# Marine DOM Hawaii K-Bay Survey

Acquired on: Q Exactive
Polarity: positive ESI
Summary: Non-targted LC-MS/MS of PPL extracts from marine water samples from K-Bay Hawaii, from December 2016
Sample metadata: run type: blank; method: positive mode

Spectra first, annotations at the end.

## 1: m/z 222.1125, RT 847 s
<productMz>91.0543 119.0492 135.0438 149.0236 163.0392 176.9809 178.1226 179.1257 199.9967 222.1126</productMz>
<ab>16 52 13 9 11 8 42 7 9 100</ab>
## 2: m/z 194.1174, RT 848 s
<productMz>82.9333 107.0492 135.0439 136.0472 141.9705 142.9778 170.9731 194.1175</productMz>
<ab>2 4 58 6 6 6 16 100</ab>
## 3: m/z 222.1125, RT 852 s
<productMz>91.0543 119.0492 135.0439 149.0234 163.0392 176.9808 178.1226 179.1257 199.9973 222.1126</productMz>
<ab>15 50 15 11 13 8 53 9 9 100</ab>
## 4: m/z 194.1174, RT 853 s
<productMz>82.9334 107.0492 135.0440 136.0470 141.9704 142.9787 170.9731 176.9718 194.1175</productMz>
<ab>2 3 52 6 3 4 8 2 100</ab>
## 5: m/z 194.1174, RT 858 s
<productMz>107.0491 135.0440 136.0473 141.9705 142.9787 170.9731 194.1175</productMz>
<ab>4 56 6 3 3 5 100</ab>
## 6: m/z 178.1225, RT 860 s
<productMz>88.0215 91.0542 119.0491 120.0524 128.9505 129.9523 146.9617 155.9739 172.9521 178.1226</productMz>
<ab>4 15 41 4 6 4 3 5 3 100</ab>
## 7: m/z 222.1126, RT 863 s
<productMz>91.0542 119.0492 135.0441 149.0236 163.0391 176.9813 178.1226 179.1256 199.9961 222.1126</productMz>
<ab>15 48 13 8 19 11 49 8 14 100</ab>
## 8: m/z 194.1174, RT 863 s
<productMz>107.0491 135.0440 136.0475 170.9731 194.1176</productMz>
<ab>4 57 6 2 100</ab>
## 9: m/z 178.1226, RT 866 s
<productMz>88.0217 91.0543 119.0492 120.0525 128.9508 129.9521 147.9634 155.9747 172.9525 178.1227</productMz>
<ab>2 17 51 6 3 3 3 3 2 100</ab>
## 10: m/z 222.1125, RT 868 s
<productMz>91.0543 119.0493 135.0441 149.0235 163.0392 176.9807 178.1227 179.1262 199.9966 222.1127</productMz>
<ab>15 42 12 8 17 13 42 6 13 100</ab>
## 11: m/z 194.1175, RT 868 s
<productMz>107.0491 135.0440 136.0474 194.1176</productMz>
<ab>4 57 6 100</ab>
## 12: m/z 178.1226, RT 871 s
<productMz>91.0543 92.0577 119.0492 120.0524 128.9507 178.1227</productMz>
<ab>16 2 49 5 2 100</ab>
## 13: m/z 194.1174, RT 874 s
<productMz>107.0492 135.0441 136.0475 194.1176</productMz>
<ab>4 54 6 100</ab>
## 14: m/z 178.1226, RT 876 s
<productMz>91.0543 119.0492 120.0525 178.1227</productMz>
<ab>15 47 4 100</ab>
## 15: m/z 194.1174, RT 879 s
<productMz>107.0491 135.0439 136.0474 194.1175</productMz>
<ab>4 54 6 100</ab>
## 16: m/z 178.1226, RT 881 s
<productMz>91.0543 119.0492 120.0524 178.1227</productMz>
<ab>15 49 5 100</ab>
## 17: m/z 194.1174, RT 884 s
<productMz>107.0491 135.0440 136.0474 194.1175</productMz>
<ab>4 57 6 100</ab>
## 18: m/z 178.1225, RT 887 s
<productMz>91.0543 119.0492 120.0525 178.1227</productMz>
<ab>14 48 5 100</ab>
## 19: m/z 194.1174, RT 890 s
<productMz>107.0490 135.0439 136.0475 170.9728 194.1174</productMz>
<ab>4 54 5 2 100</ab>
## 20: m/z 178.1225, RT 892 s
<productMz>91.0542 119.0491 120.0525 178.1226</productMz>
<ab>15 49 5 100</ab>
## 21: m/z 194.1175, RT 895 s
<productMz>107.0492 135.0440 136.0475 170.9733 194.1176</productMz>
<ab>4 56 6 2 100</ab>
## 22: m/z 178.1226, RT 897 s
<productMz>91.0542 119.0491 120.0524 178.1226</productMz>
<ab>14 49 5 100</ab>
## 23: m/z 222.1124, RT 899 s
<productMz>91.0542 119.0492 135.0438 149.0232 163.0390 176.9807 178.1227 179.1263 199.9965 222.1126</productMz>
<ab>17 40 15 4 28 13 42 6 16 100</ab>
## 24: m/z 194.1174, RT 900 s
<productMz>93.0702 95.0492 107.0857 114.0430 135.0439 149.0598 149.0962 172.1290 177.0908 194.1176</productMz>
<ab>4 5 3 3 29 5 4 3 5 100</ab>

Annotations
1 (222.1125): The ion is C12H16NO3+. Estimated probability 1.00.
Structure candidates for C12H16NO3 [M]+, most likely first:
- C[N+](C)(C)CC(=O)c1ccc(C(=O)O)cc1 (in silico) 0.09
- C[N+](C)(C)C(C(=O)O)C(=O)c1ccccc1 (in silico) 0.07
- something else 0.84
Peak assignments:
- 222.1126 = C12H16NO3+ (precursor)
- 178.1226 = C11H16NO+ (loss of CO2)
- 163.0392 = C9H7O3+ (loss of C3H9N)
- 149.0236 = C8H5O3+ (loss of C4H11N)
- 135.0438 = C8H7O2+ (loss of C4H9NO)
- 119.0492 = C8H7O+ (loss of C4H9NO2)
- 91.0543 = C7H7+ (loss of C5H9NO3)
2 (194.1174): The ion is C11H16NO2+. Estimated probability 0.99.
Peak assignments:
- 194.1175 = C11H16NO2+ (precursor)
- 135.0439 = C8H7O2+ (loss of C3H9N)
- 107.0492 = C7H7O+ (loss of C4H9NO)
3 (222.1125): The ion is C12H16NO3+. Estimated probability 1.00.
Structure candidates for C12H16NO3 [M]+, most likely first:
- C[N+](C)(C)CC(=O)c1ccc(C(=O)O)cc1 (in silico) 0.09
- C[N+](C)(C)C(C(=O)O)C(=O)c1ccccc1 (in silico) 0.07
- something else 0.84
Peak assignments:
- 222.1126 = C12H16NO3+ (precursor)
- 178.1226 = C11H16NO+ (loss of CO2)
- 163.0392 = C9H7O3+ (loss of C3H9N)
- 149.0234 = C8H5O3+ (loss of C4H11N)
- 135.0439 = C8H7O2+ (loss of C4H9NO)
- 119.0492 = C8H7O+ (loss of C4H9NO2)
- 91.0543 = C7H7+ (loss of C5H9NO3)
4 (194.1174): The ion is C11H16NO2+. Estimated probability 0.99.
Peak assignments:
- 194.1175 = C11H16NO2+ (precursor)
- 135.0440 = C8H7O2+ (loss of C3H9N)
- 107.0492 = C7H7O+ (loss of C4H9NO)
5 (194.1174): The ion is C11H16NO2+. Estimated probability 0.99.
Peak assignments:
- 194.1175 = C11H16NO2+ (precursor)
- 135.0440 = C8H7O2+ (loss of C3H9N)
- 107.0491 = C7H7O+ (loss of C4H9NO)
6 (178.1225): The ion is C11H16NO+. Estimated probability 1.00.
Peak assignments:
- 178.1226 = C11H16NO+ (precursor)
- 119.0491 = C8H7O+ (loss of C3H9N)
- 91.0542 = C7H7+ (loss of C4H9NO)
7 (222.1126): The ion is C12H16NO3+.
Structure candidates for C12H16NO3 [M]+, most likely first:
- C[N+](C)(C)CC(=O)c1ccc(C(=O)O)cc1 (in silico) 0.09
- C[N+](C)(C)C(C(=O)O)C(=O)c1ccccc1 (in silico) 0.07
- something else 0.84
Peak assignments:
- 222.1126 = C12H16NO3+ (precursor)
- 178.1226 = C11H16NO+ (loss of CO2)
- 163.0391 = C9H7O3+ (loss of C3H9N)
- 149.0236 = C8H5O3+ (loss of C4H11N)
- 135.0441 = C8H7O2+ (loss of C4H9NO)
- 119.0492 = C8H7O+ (loss of C4H9NO2)
- 91.0542 = C7H7+ (loss of C5H9NO3)
8 (194.1174): The ion is C11H16NO2+. Estimated probability 0.99.
Peak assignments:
- 194.1176 = C11H16NO2+ (precursor)
- 135.0440 = C8H7O2+ (loss of C3H9N)
- 107.0491 = C7H7O+ (loss of C4H9NO)
9 (178.1226): The ion is C11H16NO+.
Structure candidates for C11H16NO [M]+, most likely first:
- trimethyl(phenacyl)azanium, C[N+](C)(C)CC(=O)c1ccccc1 0.15
- something else 0.85
Peak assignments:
- 178.1227 = C11H16NO+ (precursor)
- 119.0492 = C8H7O+ (loss of C3H9N)
- 91.0543 = C7H7+ (loss of C4H9NO)
10 (222.1125): The ion is C12H16NO3+.
Structure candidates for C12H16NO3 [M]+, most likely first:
- C[N+](C)(C)CC(=O)c1ccc(C(=O)O)cc1 (in silico) 0.09
- C[N+](C)(C)C(C(=O)O)C(=O)c1ccccc1 (in silico) 0.07
- something else 0.84
Peak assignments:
- 222.1127 = C12H16NO3+ (precursor)
- 178.1227 = C11H16NO+ (loss of CO2)
- 163.0392 = C9H7O3+ (loss of C3H9N)
- 149.0235 = C8H5O3+ (loss of C4H11N)
- 135.0441 = C8H7O2+ (loss of C4H9NO)
- 119.0493 = C8H7O+ (loss of C4H9NO2)
- 91.0543 = C7H7+ (loss of C5H9NO3)
11 (194.1175): The ion is C11H16NO2+. Estimated probability 0.99.
Peak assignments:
- 194.1176 = C11H16NO2+ (precursor)
- 135.0440 = C8H7O2+ (loss of C3H9N)
- 107.0491 = C7H7O+ (loss of C4H9NO)
12 (178.1226): The ion is C11H16NO+. Estimated probability 1.00.
Peak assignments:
- 178.1227 = C11H16NO+ (precursor)
- 119.0492 = C8H7O+ (loss of C3H9N)
- 91.0543 = C7H7+ (loss of C4H9NO)
13 (194.1174): The ion is C11H16NO2+.
Peak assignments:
- 194.1176 = C11H16NO2+ (precursor)
- 135.0441 = C8H7O2+ (loss of C3H9N)
- 107.0492 = C7H7O+ (loss of C4H9NO)
14 (178.1226): The ion is C11H16NO+. Estimated probability 1.00.
Peak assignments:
- 178.1227 = C11H16NO+ (precursor)
- 119.0492 = C8H7O+ (loss of C3H9N)
- 91.0543 = C7H7+ (loss of C4H9NO)
15 (194.1174): The ion is C11H16NO2+. Estimated probability 0.99.
Peak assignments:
- 194.1175 = C11H16NO2+ (precursor)
- 135.0439 = C8H7O2+ (loss of C3H9N)
- 107.0491 = C7H7O+ (loss of C4H9NO)
16 (178.1226): The ion is C11H16NO+. Estimated probability 1.00.
Peak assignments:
- 178.1227 = C11H16NO+ (precursor)
- 119.0492 = C8H7O+ (loss of C3H9N)
- 91.0543 = C7H7+ (loss of C4H9NO)
17 (194.1174): The ion is C11H16NO2+.
Peak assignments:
- 194.1175 = C11H16NO2+ (precursor)
- 135.0440 = C8H7O2+ (loss of C3H9N)
- 107.0491 = C7H7O+ (loss of C4H9NO)
18 (178.1225): The ion is C11H16NO+.
Peak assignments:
- 178.1227 = C11H16NO+ (precursor)
- 119.0492 = C8H7O+ (loss of C3H9N)
- 91.0543 = C7H7+ (loss of C4H9NO)
19 (194.1174): The ion is C11H16NO2+.
Peak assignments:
- 194.1174 = C11H16NO2+ (precursor)
- 135.0439 = C8H7O2+ (loss of C3H9N)
- 107.0490 = C7H7O+ (loss of C4H9NO)
20 (178.1225): The ion is C11H16NO+.
Peak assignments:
- 178.1226 = C11H16NO+ (precursor)
- 119.0491 = C8H7O+ (loss of C3H9N)
- 91.0542 = C7H7+ (loss of C4H9NO)
21 (194.1175): The ion is C11H16NO2+. Estimated probability 0.99.
Peak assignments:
- 194.1176 = C11H16NO2+ (precursor)
- 135.0440 = C8H7O2+ (loss of C3H9N)
- 107.0492 = C7H7O+ (loss of C4H9NO)
22 (178.1226): The ion is C11H16NO+. Estimated probability 1.00.
Peak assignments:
- 178.1226 = C11H16NO+ (precursor)
- 119.0491 = C8H7O+ (loss of C3H9N)
- 91.0542 = C7H7+ (loss of C4H9NO)
23 (222.1124): The ion is C12H16NO3+. Estimated probability 1.00.
Structure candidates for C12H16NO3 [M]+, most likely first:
- C[N+](C)(C)CC(=O)c1ccc(C(=O)O)cc1 (in silico) 0.09
- C[N+](C)(C)C(C(=O)O)C(=O)c1ccccc1 (in silico) 0.07
- something else 0.84
Peak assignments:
- 222.1126 = C12H16NO3+ (precursor)
- 178.1227 = C11H16NO+ (loss of CO2)
- 163.0390 = C9H7O3+ (loss of C3H9N)
- 149.0232 = C8H5O3+ (loss of C4H11N)
- 135.0438 = C8H7O2+ (loss of C4H9NO)
- 119.0492 = C8H7O+ (loss of C4H9NO2)
- 91.0542 = C7H7+ (loss of C5H9NO3)
24 (194.1174): The ion is C11H16NO2+. Estimated probability 1.00.
Peak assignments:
- 194.1176 = C11H16NO2+ (precursor)
- 177.0908 = C11H13O2+ (loss of NH3)
- 149.0962 = C10H13O+ (loss of CH3NO)
- 149.0598 = C9H9O2+ (loss of C2H7N)
- 135.0439 = C8H7O2+ (loss of C3H9N)
- 107.0857 = C8H11+ (loss of C3H5NO2)
- 95.0492 = C6H7O+ (loss of C5H9NO)
- 93.0702 = C7H9+ (loss of C4H7NO2)
